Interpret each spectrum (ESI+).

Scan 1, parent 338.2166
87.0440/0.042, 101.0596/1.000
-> Level 4: C15H28O7 | [M+NH4]+. Elutes at 722 s. CE 30.
Assigned peaks: m/z 87.0440 C4H7O2+; m/z 101.0596 C5H9O2+

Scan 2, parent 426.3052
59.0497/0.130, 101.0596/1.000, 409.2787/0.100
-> Ion C20H44NO8+, likely [M+NH4]+ of C20H40O8; structure open. Likely class: Carboxylic acids and derivatives. Elutes at 722 s. CE 30.
Assigned peaks: m/z 59.0497 C3H7O+; m/z 101.0596 C5H9O2+; m/z 409.2787 C20H41O8+ (loss of NH3)
Ranked candidates for C20H40O8 [M+NH4]+: 11% CC(=O)OCC(C)OCC(C)OCC(C)OCC(C)OCC(C)OCC(C)O (in silico); 3% CC(=O)OC(C)COC(C)COC(C)COC(C)COC(C)COC(C)CO (in silico); 86% none of these

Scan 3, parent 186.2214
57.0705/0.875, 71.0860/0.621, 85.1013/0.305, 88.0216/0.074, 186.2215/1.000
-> Composition C12H28N+; not identified further. Likely class: Organonitrogen compounds. Elutes at 724 s. CE 30.
Assigned peaks: m/z 57.0705 C4H9+; m/z 71.0860 C5H11+; m/z 85.1013 C6H13+; m/z 186.2215 C12H28N+ precursor

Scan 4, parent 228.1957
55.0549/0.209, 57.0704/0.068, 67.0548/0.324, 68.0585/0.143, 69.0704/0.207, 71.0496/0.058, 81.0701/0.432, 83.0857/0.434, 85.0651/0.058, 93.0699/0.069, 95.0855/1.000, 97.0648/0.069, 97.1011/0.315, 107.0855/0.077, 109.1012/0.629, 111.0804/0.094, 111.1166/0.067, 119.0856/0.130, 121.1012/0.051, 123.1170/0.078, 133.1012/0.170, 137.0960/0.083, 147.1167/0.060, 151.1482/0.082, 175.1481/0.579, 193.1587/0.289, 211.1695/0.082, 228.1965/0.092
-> Composition C13H26NO2+; not identified further. Likely class: Fatty Acyls. Elutes at 724 s. CE 30.
Assigned peaks: m/z 55.0549 C4H7+; m/z 57.0704 C4H9+; m/z 67.0548 C5H7+; m/z 69.0704 C5H9+; m/z 71.0496 C4H7O+; m/z 81.0701 C6H9+; m/z 83.0857 C6H11+; m/z 85.0651 C5H9O+; m/z 93.0699 C7H9+; m/z 95.0855 C7H11+; m/z 97.0648 C6H9O+; m/z 97.1011 C7H13+; m/z 107.0855 C8H11+; m/z 109.1012 C8H13+; m/z 111.0804 C7H11O+; m/z 111.1166 C8H15+; m/z 119.0856 C9H11+; m/z 121.1012 C9H13+; m/z 123.1170 C9H15+; m/z 147.1167 C11H15+ (loss of C2H11NO2); m/z 151.1482 C11H19+ (loss of C2H7NO2); m/z 175.1481 C13H19+ (loss of 2 H2O + NH3); m/z 193.1587 C13H21O+ (loss of H2O + NH3); m/z 211.1695 C13H23O2+ (loss of NH3); m/z 228.1965 C13H26NO2+ precursor

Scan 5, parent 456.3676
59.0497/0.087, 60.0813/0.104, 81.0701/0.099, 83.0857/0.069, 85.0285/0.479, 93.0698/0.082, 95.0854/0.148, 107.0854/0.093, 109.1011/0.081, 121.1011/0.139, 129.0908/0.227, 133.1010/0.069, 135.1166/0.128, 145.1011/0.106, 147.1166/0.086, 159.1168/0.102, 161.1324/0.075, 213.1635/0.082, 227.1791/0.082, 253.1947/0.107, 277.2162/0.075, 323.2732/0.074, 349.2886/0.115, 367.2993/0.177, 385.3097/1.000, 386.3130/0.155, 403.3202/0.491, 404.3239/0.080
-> [M+H]+ of CAR 19:1;O, C26H49NO5 (rule-based lipid annotation). Elutes at 725 s. CE 30.
Assigned peaks: m/z 59.0497 C3H7O+; m/z 60.0813 C3H10N+; m/z 81.0701 C6H9+; m/z 83.0857 C6H11+; m/z 85.0285 C4H5O2+; m/z 93.0698 C7H9+; m/z 95.0854 C7H11+; m/z 107.0854 C8H11+; m/z 109.1011 C8H13+; m/z 121.1011 C9H13+; m/z 129.0908 C7H13O2+; m/z 135.1166 C10H15+; m/z 145.1011 C11H13+; m/z 147.1166 C11H15+; m/z 159.1168 C12H15+; m/z 161.1324 C12H17+; m/z 213.1635 C16H21+; m/z 227.1791 C17H23+; m/z 323.2732 C24H35+; m/z 367.2993 C26H39O+ (loss of H11NO4); m/z 385.3097 C26H41O2+ (loss of H9NO3); m/z 403.3202 C26H43O3+ (loss of 2 H2O + NH3)

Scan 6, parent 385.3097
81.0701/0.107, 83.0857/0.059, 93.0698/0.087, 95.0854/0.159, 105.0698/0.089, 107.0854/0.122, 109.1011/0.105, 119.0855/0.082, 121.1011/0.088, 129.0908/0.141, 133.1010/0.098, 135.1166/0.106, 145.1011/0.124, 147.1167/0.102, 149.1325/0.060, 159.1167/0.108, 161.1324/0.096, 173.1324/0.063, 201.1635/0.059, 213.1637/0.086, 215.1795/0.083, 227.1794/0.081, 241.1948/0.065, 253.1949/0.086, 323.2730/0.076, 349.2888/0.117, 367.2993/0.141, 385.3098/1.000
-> Composition C26H41O2+; not identified further. Likely class: Steroids and steroid derivatives. Elutes at 725 s. CE 30.
Assigned peaks: m/z 81.0701 C6H9+; m/z 83.0857 C6H11+; m/z 93.0698 C7H9+; m/z 95.0854 C7H11+; m/z 105.0698 C8H9+; m/z 107.0854 C8H11+; m/z 109.1011 C8H13+; m/z 119.0855 C9H11+; m/z 121.1011 C9H13+; m/z 129.0908 C7H13O2+; m/z 135.1166 C10H15+; m/z 145.1011 C11H13+; m/z 147.1167 C11H15+; m/z 149.1325 C11H17+; m/z 159.1167 C12H15+; m/z 161.1324 C12H17+; m/z 173.1324 C13H17+; m/z 201.1635 C15H21+; m/z 213.1637 C16H21+; m/z 215.1795 C16H23+; m/z 227.1794 C17H23+; m/z 241.1948 C18H25+; m/z 253.1949 C19H25+; m/z 323.2730 C24H35+ (loss of C2H6O2); m/z 349.2888 C26H37+ (loss of 2 H2O); m/z 367.2993 C26H39O+ (loss of H2O); m/z 385.3098 C26H41O2+ precursor

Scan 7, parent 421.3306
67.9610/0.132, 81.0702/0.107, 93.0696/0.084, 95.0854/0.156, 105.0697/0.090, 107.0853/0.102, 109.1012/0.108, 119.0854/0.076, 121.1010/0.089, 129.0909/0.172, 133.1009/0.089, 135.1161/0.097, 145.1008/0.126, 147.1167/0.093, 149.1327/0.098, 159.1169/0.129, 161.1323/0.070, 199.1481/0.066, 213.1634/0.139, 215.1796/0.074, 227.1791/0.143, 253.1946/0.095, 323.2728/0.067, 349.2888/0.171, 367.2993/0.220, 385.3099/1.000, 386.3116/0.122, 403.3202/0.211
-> Composition C26H45O4+; not identified further. Elutes at 726 s. CE 30.
Assigned peaks: m/z 81.0702 C6H9+; m/z 93.0696 C7H9+; m/z 95.0854 C7H11+; m/z 105.0697 C8H9+; m/z 107.0853 C8H11+; m/z 109.1012 C8H13+; m/z 119.0854 C9H11+; m/z 121.1010 C9H13+; m/z 129.0909 C7H13O2+; m/z 135.1161 C10H15+; m/z 145.1008 C11H13+; m/z 147.1167 C11H15+; m/z 149.1327 C11H17+; m/z 159.1169 C12H15+; m/z 161.1323 C12H17+; m/z 199.1481 C15H19+; m/z 213.1634 C16H21+; m/z 215.1796 C16H23+; m/z 227.1791 C17H23+; m/z 323.2728 C24H35+ (loss of C2H10O4); m/z 349.2888 C26H37+ (loss of H8O4); m/z 367.2993 C26H39O+ (loss of 3 H2O); m/z 385.3099 C26H41O2+ (loss of 2 H2O); m/z 403.3202 C26H43O3+ (loss of H2O)

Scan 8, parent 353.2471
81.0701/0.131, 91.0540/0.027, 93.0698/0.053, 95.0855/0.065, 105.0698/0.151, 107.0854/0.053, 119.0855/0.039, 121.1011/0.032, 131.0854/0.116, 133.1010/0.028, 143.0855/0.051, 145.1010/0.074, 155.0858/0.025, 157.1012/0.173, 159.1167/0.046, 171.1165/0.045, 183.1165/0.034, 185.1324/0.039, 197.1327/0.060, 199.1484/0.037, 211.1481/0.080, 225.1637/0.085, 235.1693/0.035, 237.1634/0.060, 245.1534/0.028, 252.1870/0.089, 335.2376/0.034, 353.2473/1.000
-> Composition C24H33O2+; not identified further. Likely class: Steroids and steroid derivatives. Elutes at 727 s. CE 30.
Assigned peaks: m/z 81.0701 C6H9+; m/z 91.0540 C7H7+; m/z 93.0698 C7H9+; m/z 95.0855 C7H11+; m/z 105.0698 C8H9+; m/z 107.0854 C8H11+; m/z 119.0855 C9H11+; m/z 121.1011 C9H13+; m/z 131.0854 C10H11+; m/z 143.0855 C11H11+; m/z 145.1010 C11H13+; m/z 155.0858 C12H11+; m/z 157.1012 C12H13+; m/z 159.1167 C12H15+; m/z 171.1165 C13H15+; m/z 183.1165 C14H15+; m/z 185.1324 C14H17+; m/z 197.1327 C15H17+; m/z 199.1484 C15H19+; m/z 211.1481 C16H19+; m/z 225.1637 C17H21+; m/z 235.1693 C15H23O2+; m/z 237.1634 C18H21+; m/z 245.1534 C16H21O2+; m/z 252.1870 C19H24+•; m/z 335.2376 C24H31O+ (loss of H2O); m/z 353.2473 C24H33O2+ precursor

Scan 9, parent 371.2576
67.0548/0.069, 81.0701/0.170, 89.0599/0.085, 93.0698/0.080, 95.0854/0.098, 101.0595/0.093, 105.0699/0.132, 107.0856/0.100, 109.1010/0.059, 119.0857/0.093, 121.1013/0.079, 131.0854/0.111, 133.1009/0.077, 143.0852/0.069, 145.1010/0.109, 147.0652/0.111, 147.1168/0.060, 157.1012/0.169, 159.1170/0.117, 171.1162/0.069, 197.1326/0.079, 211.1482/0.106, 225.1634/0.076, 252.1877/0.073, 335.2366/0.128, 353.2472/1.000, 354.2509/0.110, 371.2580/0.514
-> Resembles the [M+H-H2O]+ spectrum of ChenoDeoxyCholic acid (CC(CCC(=O)O)C1CCC2C3C(O)CC4CC(O)CCC4(C)C3CCC12C, m/z 375.2894); the precursor differs by -H4. 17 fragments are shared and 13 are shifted. That gives C24H35O3+. The formula is firmer than the structure. Elutes at 727 s. CE 30.
Assigned peaks: m/z 67.0548 C5H7+; m/z 81.0701 C6H9+; m/z 93.0698 C7H9+; m/z 95.0854 C7H11+; m/z 101.0595 C5H9O2+; m/z 105.0699 C8H9+; m/z 107.0856 C8H11+; m/z 109.1010 C8H13+; m/z 119.0857 C9H11+; m/z 121.1013 C9H13+; m/z 131.0854 C10H11+; m/z 143.0852 C11H11+; m/z 145.1010 C11H13+; m/z 147.1168 C11H15+; m/z 157.1012 C12H13+; m/z 159.1170 C12H15+; m/z 171.1162 C13H15+; m/z 197.1326 C15H17+; m/z 211.1482 C16H19+; m/z 225.1634 C17H21+; m/z 335.2366 C24H31O+ (loss of 2 H2O); m/z 353.2472 C24H33O2+ (loss of H2O); m/z 371.2580 C24H35O3+ precursor

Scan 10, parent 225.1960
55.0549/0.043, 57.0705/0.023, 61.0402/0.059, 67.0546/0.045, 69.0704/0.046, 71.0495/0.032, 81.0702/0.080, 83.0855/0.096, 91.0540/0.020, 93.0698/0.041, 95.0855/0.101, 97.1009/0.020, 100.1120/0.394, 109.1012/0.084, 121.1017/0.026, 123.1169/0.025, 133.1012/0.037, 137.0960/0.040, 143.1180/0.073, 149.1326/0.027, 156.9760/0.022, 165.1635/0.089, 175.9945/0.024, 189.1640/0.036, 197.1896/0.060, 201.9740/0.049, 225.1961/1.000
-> Ion C13H25N2O+, likely [M+H]+ of C13H24N2O; structure open. Elutes at 727 s. CE 30.
Assigned peaks: m/z 55.0549 C4H7+; m/z 57.0705 C4H9+; m/z 67.0546 C5H7+; m/z 69.0704 C5H9+; m/z 71.0495 C4H7O+; m/z 81.0702 C6H9+; m/z 83.0855 C6H11+; m/z 91.0540 C7H7+; m/z 93.0698 C7H9+; m/z 95.0855 C7H11+; m/z 97.1009 C7H13+; m/z 100.1120 C6H14N+; m/z 109.1012 C8H13+; m/z 121.1017 C9H13+; m/z 123.1169 C9H15+; m/z 137.0960 C9H13O+ (loss of C4H12N2); m/z 143.1180 C7H15N2O+ (loss of C6H10); m/z 149.1326 C11H17+ (loss of C2H8N2O); m/z 165.1635 C12H21+ (loss of CH4N2O); m/z 225.1961 C13H25N2O+ precursor

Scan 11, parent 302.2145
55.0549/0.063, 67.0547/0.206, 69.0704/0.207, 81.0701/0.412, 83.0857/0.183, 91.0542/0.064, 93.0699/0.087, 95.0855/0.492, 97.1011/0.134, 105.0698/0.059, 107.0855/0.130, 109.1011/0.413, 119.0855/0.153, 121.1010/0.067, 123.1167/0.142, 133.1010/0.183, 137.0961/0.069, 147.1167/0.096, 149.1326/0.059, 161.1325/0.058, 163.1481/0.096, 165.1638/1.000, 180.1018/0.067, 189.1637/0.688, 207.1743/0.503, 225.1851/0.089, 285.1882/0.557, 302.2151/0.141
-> Composition C16H32NO2S+; not identified further. Elutes at 728 s. CE 30.
Assigned peaks: m/z 55.0549 C4H7+; m/z 67.0547 C5H7+; m/z 69.0704 C5H9+; m/z 81.0701 C6H9+; m/z 83.0857 C6H11+; m/z 91.0542 C7H7+; m/z 93.0699 C7H9+; m/z 95.0855 C7H11+; m/z 97.1011 C7H13+; m/z 105.0698 C8H9+; m/z 107.0855 C8H11+; m/z 109.1011 C8H13+; m/z 119.0855 C9H11+; m/z 121.1010 C9H13+; m/z 123.1167 C9H15+; m/z 137.0961 C9H13O+; m/z 147.1167 C11H15+; m/z 149.1326 C11H17+; m/z 161.1325 C12H17+; m/z 163.1481 C12H19+; m/z 165.1638 C12H21+; m/z 189.1637 C14H21+; m/z 207.1743 C14H23O+ (loss of C2H9NOS); m/z 225.1851 C14H25O2+ (loss of C2H7NS); m/z 285.1882 C16H29O2S+ (loss of NH3); m/z 302.2151 C16H32NO2S+ precursor

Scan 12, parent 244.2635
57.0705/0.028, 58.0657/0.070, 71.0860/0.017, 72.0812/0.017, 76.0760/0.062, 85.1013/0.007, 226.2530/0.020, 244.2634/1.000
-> Ion C15H34NO+, likely [M+H]+ of C15H33NO; structure open. Likely class: Organonitrogen compounds. Elutes at 728 s. CE 30.
Assigned peaks: m/z 57.0705 C4H9+; m/z 58.0657 C3H8N+; m/z 71.0860 C5H11+; m/z 72.0812 C4H10N+; m/z 76.0760 C3H10NO+; m/z 85.1013 C6H13+; m/z 226.2530 C15H32N+ (loss of H2O); m/z 244.2634 C15H34NO+ precursor
Ranked candidates for C15H33NO [M+H]+: 17% 2-[dodecyl(methyl)amino]ethanol, CCCCCCCCCCCCN(C)CCO; 83% none of these

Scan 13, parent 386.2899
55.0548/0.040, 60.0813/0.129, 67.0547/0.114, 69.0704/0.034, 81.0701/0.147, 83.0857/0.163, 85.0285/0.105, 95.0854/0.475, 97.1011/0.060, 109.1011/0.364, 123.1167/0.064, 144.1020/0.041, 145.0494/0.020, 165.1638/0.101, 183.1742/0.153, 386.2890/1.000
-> Composition C21H40NO5+; not identified further. Likely class: Fatty Acyls. Elutes at 728 s. CE 30.
Assigned peaks: m/z 55.0548 C4H7+; m/z 60.0813 C3H10N+; m/z 67.0547 C5H7+; m/z 69.0704 C5H9+; m/z 81.0701 C6H9+; m/z 83.0857 C6H11+; m/z 85.0285 C4H5O2+; m/z 95.0854 C7H11+; m/z 97.1011 C7H13+; m/z 109.1011 C8H13+; m/z 123.1167 C9H15+; m/z 144.1020 C7H14NO2+; m/z 145.0494 C6H9O4+; m/z 165.1638 C12H21+; m/z 183.1742 C12H23O+; m/z 386.2890 C21H40NO5+ precursor

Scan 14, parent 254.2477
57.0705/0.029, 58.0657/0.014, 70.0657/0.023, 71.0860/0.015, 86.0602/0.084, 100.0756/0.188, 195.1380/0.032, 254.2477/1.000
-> Composition C16H32NO+; not identified further. Elutes at 729 s. CE 30.
Assigned peaks: m/z 57.0705 C4H9+; m/z 58.0657 C3H8N+; m/z 70.0657 C4H8N+; m/z 71.0860 C5H11+; m/z 86.0602 C4H8NO+; m/z 100.0756 C5H10NO+; m/z 254.2477 C16H32NO+ precursor

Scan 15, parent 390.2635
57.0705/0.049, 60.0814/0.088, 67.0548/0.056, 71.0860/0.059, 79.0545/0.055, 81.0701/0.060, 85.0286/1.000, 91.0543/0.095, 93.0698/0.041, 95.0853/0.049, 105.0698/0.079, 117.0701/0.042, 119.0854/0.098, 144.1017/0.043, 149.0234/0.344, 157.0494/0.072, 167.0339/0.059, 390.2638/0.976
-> Composition C23H36NO4+; not identified further. Elutes at 729 s. CE 30.
Assigned peaks: m/z 57.0705 C4H9+; m/z 60.0814 C3H10N+; m/z 67.0548 C5H7+; m/z 71.0860 C5H11+; m/z 79.0545 C6H7+; m/z 81.0701 C6H9+; m/z 85.0286 C4H5O2+; m/z 91.0543 C7H7+; m/z 93.0698 C7H9+; m/z 95.0853 C7H11+; m/z 105.0698 C8H9+; m/z 117.0701 C9H9+; m/z 119.0854 C9H11+; m/z 144.1017 C7H14NO2+; m/z 149.0234 C8H5O3+; m/z 157.0494 C7H9O4+; m/z 167.0339 C8H7O4+; m/z 390.2638 C23H36NO4+ precursor

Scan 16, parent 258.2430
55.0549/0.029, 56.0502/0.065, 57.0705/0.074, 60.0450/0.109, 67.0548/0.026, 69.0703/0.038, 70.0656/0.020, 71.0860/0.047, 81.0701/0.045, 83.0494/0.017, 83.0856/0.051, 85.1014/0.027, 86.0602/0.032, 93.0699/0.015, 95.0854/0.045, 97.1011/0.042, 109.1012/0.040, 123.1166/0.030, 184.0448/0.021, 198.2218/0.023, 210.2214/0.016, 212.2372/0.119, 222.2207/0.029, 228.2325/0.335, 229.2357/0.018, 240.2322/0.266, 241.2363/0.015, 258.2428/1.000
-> Composition C15H32NO2+; not identified further. Elutes at 729 s. CE 30.
Assigned peaks: m/z 55.0549 C4H7+; m/z 56.0502 C3H6N+; m/z 57.0705 C4H9+; m/z 60.0450 C2H6NO+; m/z 67.0548 C5H7+; m/z 69.0703 C5H9+; m/z 70.0656 C4H8N+; m/z 71.0860 C5H11+; m/z 81.0701 C6H9+; m/z 83.0494 C5H7O+; m/z 83.0856 C6H11+; m/z 85.1014 C6H13+; m/z 86.0602 C4H8NO+; m/z 93.0699 C7H9+; m/z 95.0854 C7H11+; m/z 97.1011 C7H13+; m/z 109.1012 C8H13+; m/z 123.1166 C9H15+; m/z 198.2218 C13H28N+ (loss of C2H4O2); m/z 210.2214 C14H28N+ (loss of CH4O2); m/z 212.2372 C14H30N+ (loss of CH2O2); m/z 222.2207 C15H28N+ (loss of 2 H2O); m/z 228.2325 C14H30NO+ (loss of CH2O); m/z 240.2322 C15H30NO+ (loss of H2O); m/z 258.2428 C15H32NO2+ precursor

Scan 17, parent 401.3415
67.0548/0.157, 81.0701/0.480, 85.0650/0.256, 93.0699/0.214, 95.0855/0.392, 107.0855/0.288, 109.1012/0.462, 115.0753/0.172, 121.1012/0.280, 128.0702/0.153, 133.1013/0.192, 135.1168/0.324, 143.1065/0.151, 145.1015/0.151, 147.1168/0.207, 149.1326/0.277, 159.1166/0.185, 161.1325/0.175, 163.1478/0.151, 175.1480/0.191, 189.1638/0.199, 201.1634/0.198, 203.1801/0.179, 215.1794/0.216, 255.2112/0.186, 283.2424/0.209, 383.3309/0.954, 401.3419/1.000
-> Composition C27H45O2+; not identified further. Elutes at 730 s. CE 30.
Assigned peaks: m/z 67.0548 C5H7+; m/z 81.0701 C6H9+; m/z 85.0650 C5H9O+; m/z 93.0699 C7H9+; m/z 95.0855 C7H11+; m/z 107.0855 C8H11+; m/z 109.1012 C8H13+; m/z 115.0753 C6H11O2+; m/z 121.1012 C9H13+; m/z 135.1168 C10H15+; m/z 143.1065 C8H15O2+; m/z 145.1015 C11H13+; m/z 147.1168 C11H15+; m/z 149.1326 C11H17+; m/z 159.1166 C12H15+; m/z 161.1325 C12H17+; m/z 163.1478 C12H19+; m/z 175.1480 C13H19+; m/z 189.1638 C14H21+; m/z 201.1634 C15H21+; m/z 203.1801 C15H23+; m/z 215.1794 C16H23+; m/z 255.2112 C19H27+; m/z 283.2424 C21H31+; m/z 383.3309 C27H43O+ (loss of H2O); m/z 401.3419 C27H45O2+ precursor

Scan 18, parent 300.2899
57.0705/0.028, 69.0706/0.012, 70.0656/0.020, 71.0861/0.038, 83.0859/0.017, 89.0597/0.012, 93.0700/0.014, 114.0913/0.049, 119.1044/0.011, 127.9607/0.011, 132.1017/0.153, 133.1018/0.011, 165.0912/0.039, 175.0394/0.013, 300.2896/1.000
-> Composition C18H38NO2+; not identified further. Elutes at 731 s. CE 30.
Assigned peaks: m/z 57.0705 C4H9+; m/z 69.0706 C5H9+; m/z 70.0656 C4H8N+; m/z 71.0861 C5H11+; m/z 83.0859 C6H11+; m/z 93.0700 C7H9+; m/z 114.0913 C6H12NO+; m/z 132.1017 C6H14NO2+; m/z 300.2896 C18H38NO2+ precursor

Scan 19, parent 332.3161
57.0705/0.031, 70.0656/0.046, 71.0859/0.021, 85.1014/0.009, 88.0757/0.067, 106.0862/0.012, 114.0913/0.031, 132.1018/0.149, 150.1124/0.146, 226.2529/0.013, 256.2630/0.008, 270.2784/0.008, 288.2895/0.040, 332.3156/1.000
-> Composition C19H42NO3+; not identified further. Likely class: Organonitrogen compounds. Elutes at 731 s. CE 30.
Assigned peaks: m/z 57.0705 C4H9+; m/z 70.0656 C4H8N+; m/z 71.0859 C5H11+; m/z 85.1014 C6H13+; m/z 88.0757 C4H10NO+; m/z 106.0862 C4H12NO2+; m/z 114.0913 C6H12NO+; m/z 132.1018 C6H14NO2+; m/z 150.1124 C6H16NO3+; m/z 226.2529 C15H32N+; m/z 256.2630 C16H34NO+ (loss of C3H8O2); m/z 270.2784 C17H36NO+ (loss of C2H6O2); m/z 288.2895 C17H38NO2+ (loss of C2H4O); m/z 332.3156 C19H42NO3+ precursor

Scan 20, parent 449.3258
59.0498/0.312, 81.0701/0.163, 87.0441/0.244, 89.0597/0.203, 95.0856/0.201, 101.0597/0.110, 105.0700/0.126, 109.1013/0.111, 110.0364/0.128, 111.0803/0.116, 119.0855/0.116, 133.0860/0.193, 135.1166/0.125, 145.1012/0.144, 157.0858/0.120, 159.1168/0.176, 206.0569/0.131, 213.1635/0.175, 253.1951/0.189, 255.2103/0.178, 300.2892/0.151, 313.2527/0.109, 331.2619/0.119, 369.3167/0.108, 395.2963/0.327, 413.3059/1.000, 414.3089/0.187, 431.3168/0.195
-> Composition C27H45O5+; not identified further. Elutes at 732 s. CE 30.
Assigned peaks: m/z 59.0498 C3H7O+; m/z 81.0701 C6H9+; m/z 87.0441 C4H7O2+; m/z 95.0856 C7H11+; m/z 101.0597 C5H9O2+; m/z 105.0700 C8H9+; m/z 109.1013 C8H13+; m/z 110.0364 C6H6O2+•; m/z 111.0803 C7H11O+; m/z 119.0855 C9H11+; m/z 135.1166 C10H15+; m/z 145.1012 C11H13+; m/z 157.0858 C8H13O3+; m/z 159.1168 C12H15+; m/z 206.0569 C11H10O4+•; m/z 213.1635 C16H21+; m/z 255.2103 C19H27+; m/z 313.2527 C22H33O+; m/z 331.2619 C22H35O2+; m/z 413.3059 C27H41O3+ (loss of 2 H2O); m/z 431.3168 C27H43O4+ (loss of H2O)
Ranked candidates: 7% CC(=CCCC(C)C1CCC2C3C(O)CC4CC(O)CCC4(C)C3CC(O)C12C)C(=O)O as [M+H]+; 4% CC(CCC(O)C(C)C(=O)O)C1CCC2C3C(O)CC4CC(O)CCC4(C)C3CC(O)C12C as [M+H-H2O]+; 89% none of these

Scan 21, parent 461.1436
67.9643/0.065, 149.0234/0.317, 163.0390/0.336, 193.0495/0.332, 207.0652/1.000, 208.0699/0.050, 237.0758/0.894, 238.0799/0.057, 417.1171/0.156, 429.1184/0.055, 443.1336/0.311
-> Composition C23H25O10+; not identified further. Likely class: Carboxylic acids and derivatives. Elutes at 733 s. CE 30.
Assigned peaks: m/z 149.0234 C8H5O3+; m/z 163.0390 C9H7O3+; m/z 193.0495 C10H9O4+; m/z 207.0652 C11H11O4+; m/z 237.0758 C12H13O5+; m/z 417.1171 C21H21O9+ (loss of C2H4O); m/z 429.1184 C22H21O9+ (loss of CH4O); m/z 443.1336 C23H23O9+ (loss of H2O)

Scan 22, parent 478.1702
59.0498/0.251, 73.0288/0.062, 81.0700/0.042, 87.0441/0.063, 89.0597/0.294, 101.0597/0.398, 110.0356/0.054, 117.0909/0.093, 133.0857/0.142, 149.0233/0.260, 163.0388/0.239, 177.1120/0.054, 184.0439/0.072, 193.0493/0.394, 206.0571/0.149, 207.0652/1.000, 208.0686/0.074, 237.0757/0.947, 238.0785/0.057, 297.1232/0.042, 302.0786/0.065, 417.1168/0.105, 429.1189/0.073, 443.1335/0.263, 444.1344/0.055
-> Ion C23H28NO10+, likely [M+NH4]+ of C23H24O10; structure open. Likely class: Carboxylic acids and derivatives. Elutes at 733 s. CE 30.
Assigned peaks: m/z 59.0498 C3H7O+; m/z 73.0288 C3H5O2+; m/z 81.0700 C6H9+; m/z 87.0441 C4H7O2+; m/z 89.0597 C4H9O2+; m/z 101.0597 C5H9O2+; m/z 117.0909 C6H13O2+; m/z 149.0233 C8H5O3+; m/z 163.0388 C9H7O3+; m/z 177.1120 C8H17O4+; m/z 193.0493 C10H9O4+; m/z 206.0571 C11H10O4+•; m/z 207.0652 C11H11O4+; m/z 237.0757 C12H13O5+; m/z 417.1168 C21H21O9+ (loss of C2H7NO); m/z 429.1189 C22H21O9+ (loss of CH7NO); m/z 443.1335 C23H23O9+ (loss of H2O + NH3)

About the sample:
MS platform: Thermo Scientific Q Exactive Plus
